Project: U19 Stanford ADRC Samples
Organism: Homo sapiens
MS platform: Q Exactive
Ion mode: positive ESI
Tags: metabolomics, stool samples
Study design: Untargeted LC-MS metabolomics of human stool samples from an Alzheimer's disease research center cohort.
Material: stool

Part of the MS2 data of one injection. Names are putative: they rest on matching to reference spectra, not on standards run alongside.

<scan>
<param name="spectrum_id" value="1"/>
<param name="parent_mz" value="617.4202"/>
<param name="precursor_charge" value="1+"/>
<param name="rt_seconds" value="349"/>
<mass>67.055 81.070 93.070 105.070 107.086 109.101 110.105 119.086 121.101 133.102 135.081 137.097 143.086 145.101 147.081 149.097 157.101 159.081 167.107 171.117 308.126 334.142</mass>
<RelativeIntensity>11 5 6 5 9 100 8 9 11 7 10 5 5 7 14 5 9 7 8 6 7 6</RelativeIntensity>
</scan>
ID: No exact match. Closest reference: Fucoxanthin, CC(=O)OC1CC(C)(C)C(=C=CC(C)=CC=CC(C)=CC=CC=C(C)C=CC=C(C)C(=O)CC23OC2(C)CC(O)CC3(C)C)C(C)(O)C1 ([M+H]+ 659.4306), shifted by -42.0106 (-C2H2O). 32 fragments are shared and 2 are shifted. So [M+H]+ of C40H56O5. Likely change: an acetyl group removed. Treat the relationship as a lead only.
Peak assignments: m/z 67.055 C5H7+ | m/z 81.070 C6H9+ | m/z 93.070 C7H9+ | m/z 105.070 C8H9+ | m/z 107.086 C8H11+ | m/z 109.101 C8H13+ | m/z 119.086 C9H11+ | m/z 121.101 C9H13+ | m/z 133.102 C10H13+ | m/z 135.081 C9H11O+ | m/z 137.097 C9H13O+ | m/z 143.086 C11H11+ | m/z 145.101 C11H13+ | m/z 147.081 C10H11O+ | m/z 149.097 C10H13O+ | m/z 157.101 C12H13+ | m/z 159.081 C11H11O+ | m/z 171.117 C13H15+

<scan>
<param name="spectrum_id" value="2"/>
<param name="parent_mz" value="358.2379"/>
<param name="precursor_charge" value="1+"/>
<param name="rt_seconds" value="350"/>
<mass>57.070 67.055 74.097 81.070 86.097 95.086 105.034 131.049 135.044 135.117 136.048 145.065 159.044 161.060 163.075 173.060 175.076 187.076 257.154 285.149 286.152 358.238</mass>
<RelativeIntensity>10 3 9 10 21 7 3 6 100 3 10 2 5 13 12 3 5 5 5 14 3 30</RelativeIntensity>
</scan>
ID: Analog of guineensine (CC(C)CNC(=O)C=CC=CCCCCCCC=Cc1ccc2c(c1)OCO2); mass difference -26.0157, -C2H2. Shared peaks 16, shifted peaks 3. Formula C22H31NO3, [M+H]+. Reads as C2H2 fewer. The scaffold is a hypothesis.
Peak assignments: m/z 57.070 C4H9+ | m/z 67.055 C5H7+ | m/z 74.097 C4H12N+ | m/z 81.070 C6H9+ | m/z 86.097 C5H12N+ | m/z 95.086 C7H11+ | m/z 105.034 C7H5O+ | m/z 131.049 C9H7O+ | m/z 135.044 C8H7O2+ | m/z 159.044 C10H7O2+ (C12H25NO lost) | m/z 161.060 C10H9O2+ (C12H23NO lost) | m/z 163.075 C10H11O2+ (C12H21NO lost) | m/z 173.060 C11H9O2+ (C11H23NO lost) | m/z 175.076 C11H11O2+ (C11H21NO lost) | m/z 187.076 C12H11O2+ (C10H21NO lost) | m/z 257.154 C17H21O2+ (C5H11NO lost) | m/z 285.149 C18H21O3+ (C4H11N lost) | m/z 358.238 C22H32NO3+ (precursor)

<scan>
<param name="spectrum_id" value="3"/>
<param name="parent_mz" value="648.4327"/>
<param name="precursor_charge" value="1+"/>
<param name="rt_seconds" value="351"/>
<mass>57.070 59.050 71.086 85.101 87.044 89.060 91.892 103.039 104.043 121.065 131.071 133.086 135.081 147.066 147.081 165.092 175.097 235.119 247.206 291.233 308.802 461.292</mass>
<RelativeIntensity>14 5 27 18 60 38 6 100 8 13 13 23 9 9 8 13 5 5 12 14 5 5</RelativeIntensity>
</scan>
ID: C33H62NO11+; most likely C33H58O11 as [M+NH4]+. No structure assigned. Likely class: Phenol ethers.
Peak assignments: m/z 57.070 C4H9+ | m/z 59.050 C3H7O+ | m/z 71.086 C5H11+ | m/z 85.101 C6H13+ | m/z 87.044 C4H7O2+ | m/z 89.060 C4H9O2+ | m/z 103.039 C4H7O3+ | m/z 121.065 C8H9O+ | m/z 131.071 C6H11O3+ | m/z 133.086 C6H13O3+ | m/z 135.081 C9H11O+ | m/z 147.066 C6H11O4+ | m/z 147.081 C10H11O+ | m/z 165.092 C10H13O2+ | m/z 175.097 C8H15O4+ | m/z 235.119 C10H19O6+ | m/z 247.206 C17H27O+ | m/z 291.233 C19H31O2+
Ranked candidates for C33H58O11 [M+NH4]+: CCCCCCCCCc1ccc(OCCOCCOCCOCCOCCOCCOCCOCCOCC(=O)O)cc1 (in silico) (11%) | CCC(C)CCC(CC)c1ccc(OCCOCCOCCOCCOCCOCCOCCOCCOCC(=O)O)cc1 (5%) | none of these (84%)

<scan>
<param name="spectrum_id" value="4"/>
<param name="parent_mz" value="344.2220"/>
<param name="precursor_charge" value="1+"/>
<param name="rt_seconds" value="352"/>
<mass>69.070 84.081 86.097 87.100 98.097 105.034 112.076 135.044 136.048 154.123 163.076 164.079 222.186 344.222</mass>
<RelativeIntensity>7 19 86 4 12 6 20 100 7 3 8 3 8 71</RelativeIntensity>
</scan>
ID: [M+H]+, C21H29NO3, O=C(CCCCCCC=Cc1ccc2c(c1)OCO2)N1CCCCC1, Piperolein B [level 2]. Compound class: Benzodioxoles.
Peak assignments: m/z 69.070 C5H9+ | m/z 84.081 C5H10N+ tetrahydropyridinium (piperidine type) | m/z 86.097 C5H12N+ (piece *N1CCCCC1) | m/z 98.097 C6H12N+ | m/z 112.076 C6H10NO+ (piece *C(=O)N1CCCCC1) | m/z 135.044 C8H7O2+ | m/z 154.123 C9H16NO+ (piece *CCCC(=O)N1CCCCC1) | m/z 163.076 C10H11O2+ (piece *CC=Cc1ccc2c(c1)OCO2) | m/z 222.186 C14H24NO+ (piece *C=CCCCCCCC(=O)N1CCCCC1) | m/z 344.222 C21H30NO3+ (precursor)

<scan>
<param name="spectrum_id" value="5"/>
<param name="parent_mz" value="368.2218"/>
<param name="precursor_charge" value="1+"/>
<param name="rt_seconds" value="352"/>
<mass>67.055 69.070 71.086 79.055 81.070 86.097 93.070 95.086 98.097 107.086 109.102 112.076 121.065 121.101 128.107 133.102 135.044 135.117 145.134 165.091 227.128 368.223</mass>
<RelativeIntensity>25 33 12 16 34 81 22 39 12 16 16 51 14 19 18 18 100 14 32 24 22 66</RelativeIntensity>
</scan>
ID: The ion is C23H30NO3+. Likely class: Benzodioxoles.
Peak assignments: m/z 67.055 C5H7+ | m/z 69.070 C5H9+ | m/z 71.086 C5H11+ | m/z 79.055 C6H7+ | m/z 81.070 C6H9+ | m/z 86.097 C5H12N+ | m/z 93.070 C7H9+ | m/z 95.086 C7H11+ | m/z 98.097 C6H12N+ | m/z 107.086 C8H11+ | m/z 109.102 C8H13+ | m/z 112.076 C6H10NO+ | m/z 121.065 C8H9O+ | m/z 121.101 C9H13+ | m/z 128.107 C7H14NO+ | m/z 133.102 C10H13+ | m/z 135.044 C8H7O2+ | m/z 135.117 C10H15+ | m/z 165.091 C10H13O2+ | m/z 368.223 C23H30NO3+ (precursor)

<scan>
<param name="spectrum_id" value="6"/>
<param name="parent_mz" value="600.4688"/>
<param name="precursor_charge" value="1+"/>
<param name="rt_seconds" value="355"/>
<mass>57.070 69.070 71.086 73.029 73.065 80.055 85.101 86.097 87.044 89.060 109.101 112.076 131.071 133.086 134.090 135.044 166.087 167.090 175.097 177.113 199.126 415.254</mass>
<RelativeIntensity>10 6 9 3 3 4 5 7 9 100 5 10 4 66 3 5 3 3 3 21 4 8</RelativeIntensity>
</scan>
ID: The ion is C30H66NO10+. Likely class: Organooxygen compounds.
Peak assignments: m/z 57.070 C4H9+ | m/z 69.070 C5H9+ | m/z 71.086 C5H11+ | m/z 85.101 C6H13+ | m/z 87.044 C4H7O2+ | m/z 89.060 C4H9O2+ | m/z 109.101 C8H13+ | m/z 133.086 C6H13O3+ | m/z 135.044 C8H7O2+ | m/z 177.113 C8H17O4+ | m/z 415.254 C18H39O10+ (C12H27N lost)

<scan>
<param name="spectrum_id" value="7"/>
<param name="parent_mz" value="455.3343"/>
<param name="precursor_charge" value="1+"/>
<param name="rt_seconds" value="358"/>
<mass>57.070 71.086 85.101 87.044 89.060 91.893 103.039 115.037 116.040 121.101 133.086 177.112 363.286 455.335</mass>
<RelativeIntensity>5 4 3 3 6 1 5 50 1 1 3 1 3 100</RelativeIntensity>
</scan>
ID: C24H48NaO6+; most likely C24H48O6 as [M+Na]+. No structure assigned.
Peak assignments: m/z 57.070 C4H9+ | m/z 71.086 C5H11+ | m/z 85.101 C6H13+ | m/z 87.044 C4H7O2+ | m/z 103.039 C4H7O3+ | m/z 115.037 C3H8NaO3+ | m/z 363.286 C21H40NaO3+ (C3H8O3 lost) | m/z 455.335 C24H48NaO6+ (precursor)

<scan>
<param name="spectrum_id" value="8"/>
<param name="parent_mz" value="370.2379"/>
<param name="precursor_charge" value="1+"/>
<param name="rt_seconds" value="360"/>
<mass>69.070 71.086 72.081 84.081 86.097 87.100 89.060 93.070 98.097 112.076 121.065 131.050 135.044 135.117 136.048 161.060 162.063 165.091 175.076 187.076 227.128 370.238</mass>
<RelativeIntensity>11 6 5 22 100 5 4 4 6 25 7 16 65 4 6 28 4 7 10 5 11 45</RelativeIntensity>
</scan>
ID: C23H32NO3+; most likely C23H31NO3 as [M+H]+. No structure assigned. Likely class: Benzodioxoles.
Peak assignments: m/z 69.070 C5H9+ | m/z 71.086 C5H11+ | m/z 72.081 C4H10N+ | m/z 84.081 C5H10N+ | m/z 86.097 C5H12N+ | m/z 93.070 C7H9+ | m/z 98.097 C6H12N+ | m/z 112.076 C6H10NO+ | m/z 121.065 C8H9O+ | m/z 131.050 C9H7O+ | m/z 135.044 C8H7O2+ | m/z 161.060 C10H9O2+ | m/z 165.091 C10H13O2+ | m/z 175.076 C11H11O2+ (C12H21NO lost) | m/z 187.076 C12H11O2+ (C11H21NO lost) | m/z 370.238 C23H32NO3+ (precursor)
Ranked candidates for C23H31NO3 [M+H]+: O=C(C=CCCCCCCC=Cc1ccc2c(c1)OCO2)N1CCCCC1 (47%) | none of these (53%)

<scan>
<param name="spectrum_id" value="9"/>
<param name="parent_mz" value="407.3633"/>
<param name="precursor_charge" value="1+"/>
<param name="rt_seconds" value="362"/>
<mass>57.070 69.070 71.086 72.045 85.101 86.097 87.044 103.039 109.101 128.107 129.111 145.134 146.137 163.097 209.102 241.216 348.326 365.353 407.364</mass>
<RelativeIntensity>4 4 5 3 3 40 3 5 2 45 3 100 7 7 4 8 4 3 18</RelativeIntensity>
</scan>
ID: C25H47N2O2+; most likely C25H46N2O2 as [M+H]+. No structure assigned. Likely class: Carboximidic acids and derivatives.
Peak assignments: m/z 57.070 C4H9+ | m/z 69.070 C5H9+ | m/z 71.086 C5H11+ | m/z 86.097 C5H12N+ | m/z 128.107 C7H14NO+ | m/z 145.134 C7H17N2O+ | m/z 241.216 C15H29O2+ (C10H18N2 lost) | m/z 407.364 C25H47N2O2+ (precursor)

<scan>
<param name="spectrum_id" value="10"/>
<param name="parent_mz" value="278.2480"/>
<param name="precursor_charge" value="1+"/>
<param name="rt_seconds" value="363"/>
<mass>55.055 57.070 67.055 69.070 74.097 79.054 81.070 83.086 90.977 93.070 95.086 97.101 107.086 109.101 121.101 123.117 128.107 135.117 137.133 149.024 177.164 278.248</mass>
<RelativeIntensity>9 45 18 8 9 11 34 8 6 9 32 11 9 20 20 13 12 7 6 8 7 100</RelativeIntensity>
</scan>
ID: Best formula C18H31NO as [M+H]+; not identified further.
Peak assignments: m/z 55.055 C4H7+ | m/z 57.070 C4H9+ | m/z 67.055 C5H7+ | m/z 69.070 C5H9+ | m/z 74.097 C4H12N+ | m/z 79.054 C6H7+ (C12H25NO lost) | m/z 81.070 C6H9+ (C12H23NO lost) | m/z 83.086 C6H11+ (C12H21NO lost) | m/z 93.070 C7H9+ (C11H23NO lost) | m/z 95.086 C7H11+ (C11H21NO lost) | m/z 97.101 C7H13+ (C11H19NO lost) | m/z 107.086 C8H11+ (C10H21NO lost) | m/z 109.101 C8H13+ (C10H19NO lost) | m/z 121.101 C9H13+ (C9H19NO lost) | m/z 123.117 C9H15+ (C9H17NO lost) | m/z 128.107 C7H14NO+ (C11H18 lost) | m/z 135.117 C10H15+ (C8H17NO lost) | m/z 137.133 C10H17+ (C8H15NO lost) | m/z 177.164 C13H21+ (C5H11NO lost) | m/z 278.248 C18H32NO+ (precursor)

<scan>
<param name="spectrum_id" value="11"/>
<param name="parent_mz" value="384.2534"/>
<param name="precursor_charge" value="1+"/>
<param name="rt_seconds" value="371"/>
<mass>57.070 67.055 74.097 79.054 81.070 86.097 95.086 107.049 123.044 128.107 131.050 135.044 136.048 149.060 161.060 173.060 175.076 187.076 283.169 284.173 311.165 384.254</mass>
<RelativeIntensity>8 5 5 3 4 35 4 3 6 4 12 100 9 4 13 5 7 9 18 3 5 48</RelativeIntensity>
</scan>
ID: Level 2: guineensine | C24H33NO3 | [M+H]+ | CC(C)CNC(=O)C=CC=CCCCCCCC=Cc1ccc2c(c1)OCO2 The spectrum does not place double bonds or branches. (Organoheterocyclic compounds / Benzodioxoles).
Peak assignments: m/z 57.070 C4H9+ | m/z 67.055 C5H7+ | m/z 74.097 C4H12N+ | m/z 81.070 C6H9+ | m/z 86.097 C5H12N+ | m/z 95.086 C7H11+ | m/z 107.049 C7H7O+ | m/z 123.044 C7H7O2+ | m/z 128.107 C7H14NO+ | m/z 131.050 C9H7O+ | m/z 135.044 C8H7O2+ | m/z 149.060 C9H9O2+ | m/z 161.060 C10H9O2+ | m/z 173.060 C11H9O2+ | m/z 175.076 C11H11O2+ | m/z 187.076 C12H11O2+ (C12H23NO lost) | m/z 283.169 C19H23O2+ (C5H11NO lost) | m/z 311.165 C20H23O3+ (C4H11N lost) | m/z 384.254 C24H34NO3+ (precursor)

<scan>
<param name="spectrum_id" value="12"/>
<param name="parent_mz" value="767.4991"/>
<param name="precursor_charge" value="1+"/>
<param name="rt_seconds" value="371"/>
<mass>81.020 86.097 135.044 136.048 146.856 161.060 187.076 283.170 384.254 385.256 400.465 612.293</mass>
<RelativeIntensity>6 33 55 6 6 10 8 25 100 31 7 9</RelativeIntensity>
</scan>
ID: The ion is C48H67N2O6+. Likely class: Benzodioxoles.
Peak assignments: m/z 86.097 C5H12N+ | m/z 135.044 C8H7O2+ | m/z 161.060 C10H9O2+ | m/z 187.076 C12H11O2+ | m/z 283.170 C19H23O2+ | m/z 384.254 C24H34NO3+

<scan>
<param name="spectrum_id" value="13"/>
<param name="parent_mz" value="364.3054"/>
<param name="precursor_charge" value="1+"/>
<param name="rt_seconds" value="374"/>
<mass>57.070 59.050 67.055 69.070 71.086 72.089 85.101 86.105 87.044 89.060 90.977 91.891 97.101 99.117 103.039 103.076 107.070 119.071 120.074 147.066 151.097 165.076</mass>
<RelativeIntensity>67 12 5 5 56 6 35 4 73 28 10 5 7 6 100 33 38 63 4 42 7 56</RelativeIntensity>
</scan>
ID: C19H42NO5+; most likely C19H38O5 as [M+NH4]+. No structure assigned.
Peak assignments: m/z 57.070 C4H9+ | m/z 59.050 C3H7O+ | m/z 67.055 C5H7+ | m/z 69.070 C5H9+ | m/z 71.086 C5H11+ | m/z 85.101 C6H13+ | m/z 87.044 C4H7O2+ | m/z 97.101 C7H13+ | m/z 99.117 C7H15+ | m/z 103.039 C4H7O3+ | m/z 103.076 C5H11O2+ | m/z 107.070 C4H11O3+ | m/z 119.071 C5H11O3+ | m/z 147.066 C6H11O4+ | m/z 151.097 C6H15O4+ | m/z 165.076 C6H13O5+ (C13H29N lost)
Ranked candidates for C19H38O5 [M+NH4]+: 2-[2-(2-tridecoxyethoxy)ethoxy]acetic acid, CCCCCCCCCCCCCOCCOCCOCC(=O)O (36%) | none of these (64%)

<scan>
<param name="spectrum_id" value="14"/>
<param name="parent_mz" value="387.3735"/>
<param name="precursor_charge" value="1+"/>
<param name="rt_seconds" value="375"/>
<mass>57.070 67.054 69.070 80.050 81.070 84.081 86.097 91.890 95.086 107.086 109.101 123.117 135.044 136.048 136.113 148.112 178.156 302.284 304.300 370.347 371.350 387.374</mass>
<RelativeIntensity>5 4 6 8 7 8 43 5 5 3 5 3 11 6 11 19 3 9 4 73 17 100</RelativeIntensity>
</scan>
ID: The ion is C26H47N2+.
Peak assignments: m/z 57.070 C4H9+ | m/z 67.054 C5H7+ | m/z 69.070 C5H9+ | m/z 80.050 C5H6N+ | m/z 81.070 C6H9+ | m/z 84.081 C5H10N+ | m/z 86.097 C5H12N+ | m/z 95.086 C7H11+ | m/z 107.086 C8H11+ | m/z 109.101 C8H13+ | m/z 123.117 C9H15+ | m/z 136.113 C9H14N+ | m/z 148.112 C10H14N+ | m/z 302.284 C21H36N+ (C5H11N lost) | m/z 304.300 C21H38N+ (C5H9N lost) | m/z 370.347 C26H44N+ (NH3 lost) | m/z 387.374 C26H47N2+ (precursor)

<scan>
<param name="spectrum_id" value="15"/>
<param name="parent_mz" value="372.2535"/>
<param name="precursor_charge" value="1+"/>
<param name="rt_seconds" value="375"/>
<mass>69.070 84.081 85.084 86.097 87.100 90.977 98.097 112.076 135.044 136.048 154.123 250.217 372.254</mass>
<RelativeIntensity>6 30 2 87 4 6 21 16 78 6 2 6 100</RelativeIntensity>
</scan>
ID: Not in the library, but it fragments like Piperolein B (O=C(CCCCCCC=Cc1ccc2c(c1)OCO2)N1CCCCC1) offset by +28.0313 = +C2H4. 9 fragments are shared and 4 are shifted. Ion C23H34NO3+, neutral C23H33NO3. The formula is firmer than the structure.
Peak assignments: m/z 69.070 C5H9+ | m/z 84.081 C5H10N+ | m/z 86.097 C5H12N+ | m/z 98.097 C6H12N+ | m/z 112.076 C6H10NO+ | m/z 135.044 C8H7O2+ | m/z 154.123 C9H16NO+ | m/z 250.217 C16H28NO+ (C7H6O2 lost) | m/z 372.254 C23H34NO3+ (precursor)

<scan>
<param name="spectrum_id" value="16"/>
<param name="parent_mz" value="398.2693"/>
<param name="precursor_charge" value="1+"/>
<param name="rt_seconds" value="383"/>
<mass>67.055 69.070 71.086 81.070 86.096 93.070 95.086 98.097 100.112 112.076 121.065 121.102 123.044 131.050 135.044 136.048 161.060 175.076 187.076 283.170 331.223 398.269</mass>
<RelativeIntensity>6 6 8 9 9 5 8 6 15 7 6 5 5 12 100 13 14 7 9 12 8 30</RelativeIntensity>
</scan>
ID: Level 3: related to the [M+H]+ ion of guineensine, CC(C)CNC(=O)C=CC=CCCCCCCC=Cc1ccc2c(c1)OCO2, with +CH2 (+14.0157 Da). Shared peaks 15, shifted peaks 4. Formula C25H35NO3, [M+H]+. Treat the relationship as a lead only.
Peak assignments: m/z 67.055 C5H7+ | m/z 71.086 C5H11+ | m/z 81.070 C6H9+ | m/z 86.096 C5H12N+ | m/z 95.086 C7H11+ | m/z 100.112 C6H14N+ | m/z 121.065 C8H9O+ | m/z 123.044 C7H7O2+ | m/z 131.050 C9H7O+ | m/z 135.044 C8H7O2+ | m/z 161.060 C10H9O2+ | m/z 175.076 C11H11O2+ | m/z 187.076 C12H11O2+ | m/z 283.170 C19H23O2+ (C6H13NO lost) | m/z 398.269 C25H36NO3+ (precursor)

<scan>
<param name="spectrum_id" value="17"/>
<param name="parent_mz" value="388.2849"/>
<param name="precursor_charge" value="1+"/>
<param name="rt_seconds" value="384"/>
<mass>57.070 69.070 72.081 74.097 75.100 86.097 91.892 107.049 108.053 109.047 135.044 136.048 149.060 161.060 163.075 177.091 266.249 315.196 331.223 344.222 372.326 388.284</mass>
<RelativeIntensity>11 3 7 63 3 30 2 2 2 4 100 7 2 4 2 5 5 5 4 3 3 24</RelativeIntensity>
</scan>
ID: C24H38NO3+; most likely C24H37NO3 as [M+H]+. No structure assigned. Likely class: Benzodioxoles.
Peak assignments: m/z 57.070 C4H9+ | m/z 72.081 C4H10N+ | m/z 74.097 C4H12N+ | m/z 86.097 C5H12N+ | m/z 135.044 C8H7O2+ | m/z 161.060 C10H9O2+ | m/z 177.091 C11H13O2+ | m/z 266.249 C17H32NO+ (C7H6O2 lost) | m/z 315.196 C20H27O3+ (C4H11N lost) | m/z 388.284 C24H38NO3+ (precursor)
Ranked candidates for C24H37NO3 [M+H]+: CC(C)CNC(=O)CCCCCCCCCCC=Cc1ccc2c(c1)OCO2 (in silico) (19%) | none of these (81%)

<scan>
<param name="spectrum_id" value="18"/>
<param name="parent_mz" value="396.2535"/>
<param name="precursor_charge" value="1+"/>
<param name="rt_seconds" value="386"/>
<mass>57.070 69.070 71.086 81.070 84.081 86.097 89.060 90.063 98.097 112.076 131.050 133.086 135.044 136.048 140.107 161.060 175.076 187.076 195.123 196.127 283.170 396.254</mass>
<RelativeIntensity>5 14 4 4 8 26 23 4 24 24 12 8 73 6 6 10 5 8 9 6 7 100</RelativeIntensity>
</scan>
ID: Formula C25H33NO3, ion [M+H]+. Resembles Piperchabamide c (O=C(C=CC=CCCCCCCC=Cc1ccc2c(c1)OCO2)N1CCCCC1) but not peak for peak; possibly an isomer. Chain, branch and double-bond positions are not determined. (Organoheterocyclic compounds / Benzodioxoles).
Peak assignments: m/z 69.070 C5H9+ | m/z 81.070 C6H9+ | m/z 84.081 C5H10N+ | m/z 86.097 C5H12N+ | m/z 98.097 C6H12N+ | m/z 112.076 C6H10NO+ | m/z 131.050 C9H7O+ | m/z 135.044 C8H7O2+ | m/z 140.107 C8H14NO+ | m/z 161.060 C10H9O2+ | m/z 175.076 C11H11O2+ | m/z 187.076 C12H11O2+ | m/z 396.254 C25H34NO3+ (precursor)

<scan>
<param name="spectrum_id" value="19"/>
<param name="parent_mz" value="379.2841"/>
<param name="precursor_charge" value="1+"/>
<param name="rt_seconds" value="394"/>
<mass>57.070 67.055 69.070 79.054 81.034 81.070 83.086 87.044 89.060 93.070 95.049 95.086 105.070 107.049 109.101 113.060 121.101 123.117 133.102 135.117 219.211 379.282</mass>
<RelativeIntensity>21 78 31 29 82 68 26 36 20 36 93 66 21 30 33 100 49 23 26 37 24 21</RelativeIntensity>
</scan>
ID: Ion formula probably C23H39O4+.
Peak assignments: m/z 57.070 C4H9+ | m/z 67.055 C5H7+ | m/z 69.070 C5H9+ | m/z 79.054 C6H7+ | m/z 81.034 C5H5O+ | m/z 81.070 C6H9+ | m/z 83.086 C6H11+ | m/z 87.044 C4H7O2+ | m/z 93.070 C7H9+ | m/z 95.049 C6H7O+ | m/z 95.086 C7H11+ | m/z 105.070 C8H9+ | m/z 107.049 C7H7O+ | m/z 109.101 C8H13+ | m/z 113.060 C6H9O2+ | m/z 121.101 C9H13+ | m/z 123.117 C9H15+ | m/z 133.102 C10H13+ | m/z 135.117 C10H15+ | m/z 219.211 C16H27+ (C7H12O4 lost) | m/z 379.282 C23H39O4+ (precursor)

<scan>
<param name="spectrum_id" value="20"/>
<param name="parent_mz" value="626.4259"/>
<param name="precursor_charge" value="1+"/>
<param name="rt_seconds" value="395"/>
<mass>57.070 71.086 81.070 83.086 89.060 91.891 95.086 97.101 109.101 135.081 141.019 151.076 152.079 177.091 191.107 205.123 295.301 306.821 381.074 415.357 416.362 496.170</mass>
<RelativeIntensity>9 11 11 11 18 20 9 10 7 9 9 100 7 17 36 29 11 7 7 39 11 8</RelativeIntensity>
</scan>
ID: C34H60NO9+; most likely C34H56O9 as [M+NH4]+. No structure assigned. Likely class: Prenol lipids.
Peak assignments: m/z 57.070 C4H9+ | m/z 71.086 C5H11+ | m/z 81.070 C6H9+ | m/z 83.086 C6H11+ | m/z 95.086 C7H11+ | m/z 97.101 C7H13+ | m/z 109.101 C8H13+ | m/z 135.081 C9H11O+ | m/z 141.019 C6H5O4+ | m/z 151.076 C9H11O2+ | m/z 177.091 C11H13O2+ | m/z 191.107 C12H15O2+ | m/z 205.123 C13H17O2+ | m/z 295.301 C20H39O+ | m/z 415.357 C28H47O2+

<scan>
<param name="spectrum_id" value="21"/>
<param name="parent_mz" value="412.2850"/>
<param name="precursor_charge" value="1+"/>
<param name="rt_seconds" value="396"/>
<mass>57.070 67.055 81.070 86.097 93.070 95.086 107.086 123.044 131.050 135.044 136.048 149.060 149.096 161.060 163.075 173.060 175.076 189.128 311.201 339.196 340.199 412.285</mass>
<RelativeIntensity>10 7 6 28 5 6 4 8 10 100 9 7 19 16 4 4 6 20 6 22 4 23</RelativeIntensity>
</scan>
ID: [M+H]+ of Brachystamide b (C26H37NO3); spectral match. CC(C)CNC(=O)C=CC=CCCCCCCCCC=Cc1ccc2c(c1)OCO2 The spectrum does not place double bonds or branches. (Benzodioxoles).
Peak assignments: m/z 57.070 C4H9+ | m/z 67.055 C5H7+ | m/z 81.070 C6H9+ | m/z 86.097 C5H12N+ | m/z 93.070 C7H9+ | m/z 95.086 C7H11+ | m/z 107.086 C8H11+ | m/z 123.044 C7H7O2+ | m/z 131.050 C9H7O+ | m/z 135.044 C8H7O2+ | m/z 149.060 C9H9O2+ | m/z 161.060 C10H9O2+ | m/z 163.075 C10H11O2+ | m/z 173.060 C11H9O2+ | m/z 175.076 C11H11O2+ | m/z 311.201 C21H27O2+ (C5H11NO lost) | m/z 339.196 C22H27O3+ (C4H11N lost) | m/z 412.285 C26H38NO3+ (precursor)

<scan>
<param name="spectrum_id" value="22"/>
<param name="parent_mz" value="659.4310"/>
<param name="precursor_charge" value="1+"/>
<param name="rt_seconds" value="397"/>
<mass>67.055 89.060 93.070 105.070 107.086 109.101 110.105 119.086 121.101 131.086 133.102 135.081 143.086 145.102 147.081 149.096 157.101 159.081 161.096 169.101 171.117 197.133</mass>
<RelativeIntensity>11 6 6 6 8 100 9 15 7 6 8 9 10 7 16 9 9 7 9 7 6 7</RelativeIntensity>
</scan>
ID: Neutral formula C42H58O6 ([M+H]+); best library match Fucoxanthin, SMILES CC(=O)OC1CC(C)(C)C(=C=CC(C)=CC=CC(C)=CC=CC=C(C)C=CC=C(C)C(=O)CC23OC2(C)CC(O)CC3(C)C)C(C)(O)C1. (Prenol lipids).
Peak assignments: m/z 67.055 C5H7+ | m/z 93.070 C7H9+ | m/z 105.070 C8H9+ | m/z 107.086 C8H11+ | m/z 109.101 C8H13+ | m/z 119.086 C9H11+ | m/z 121.101 C9H13+ | m/z 131.086 C10H11+ | m/z 133.102 C10H13+ | m/z 135.081 C9H11O+ | m/z 143.086 C11H11+ | m/z 145.102 C11H13+ | m/z 147.081 C10H11O+ | m/z 149.096 C10H13O+ | m/z 157.101 C12H13+ | m/z 159.081 C11H11O+ | m/z 161.096 C11H13O+ | m/z 169.101 C13H13+ | m/z 171.117 C13H15+ | m/z 197.133 C15H17+

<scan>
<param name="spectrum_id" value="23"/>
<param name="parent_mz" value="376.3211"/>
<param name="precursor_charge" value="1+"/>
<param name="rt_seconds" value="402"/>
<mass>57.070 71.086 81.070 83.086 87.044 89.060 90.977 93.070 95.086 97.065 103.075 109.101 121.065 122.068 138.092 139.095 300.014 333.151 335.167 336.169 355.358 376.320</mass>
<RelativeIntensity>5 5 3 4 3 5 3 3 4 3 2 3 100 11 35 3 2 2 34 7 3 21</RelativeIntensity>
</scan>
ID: C24H41NO2, [M+H]+, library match (level 2). SMILES CCCCCCCCCCCCCCCC(=O)NCCc1ccc(O)cc1 Chain, branch and double-bond positions are not determined.
Peak assignments: m/z 57.070 C4H9+ | m/z 71.086 C5H11+ | m/z 83.086 C6H11+ | m/z 121.065 C8H9O+ | m/z 138.092 C8H12NO+ | m/z 376.320 C24H42NO2+ (precursor)

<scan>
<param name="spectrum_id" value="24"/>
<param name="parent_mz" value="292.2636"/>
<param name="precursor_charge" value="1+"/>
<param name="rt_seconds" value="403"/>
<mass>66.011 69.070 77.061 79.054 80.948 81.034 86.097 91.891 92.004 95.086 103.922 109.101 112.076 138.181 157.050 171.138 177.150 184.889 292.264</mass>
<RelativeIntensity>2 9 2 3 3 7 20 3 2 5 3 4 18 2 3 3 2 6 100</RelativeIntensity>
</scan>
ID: The ion is C19H34NO+.
Peak assignments: m/z 66.011 C4H2O+• | m/z 69.070 C5H9+ | m/z 79.054 C6H7+ | m/z 81.034 C5H5O+ | m/z 86.097 C5H12N+ | m/z 95.086 C7H11+ (C12H23NO lost) | m/z 109.101 C8H13+ (C11H21NO lost) | m/z 112.076 C6H10NO+ (C13H24 lost) | m/z 292.264 C19H34NO+ (precursor)

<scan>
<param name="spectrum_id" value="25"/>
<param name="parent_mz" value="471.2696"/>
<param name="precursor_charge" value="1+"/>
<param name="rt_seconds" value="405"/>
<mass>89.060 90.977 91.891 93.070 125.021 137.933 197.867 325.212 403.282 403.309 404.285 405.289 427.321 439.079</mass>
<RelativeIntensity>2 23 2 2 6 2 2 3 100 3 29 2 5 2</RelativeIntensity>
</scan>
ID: Not annotated.
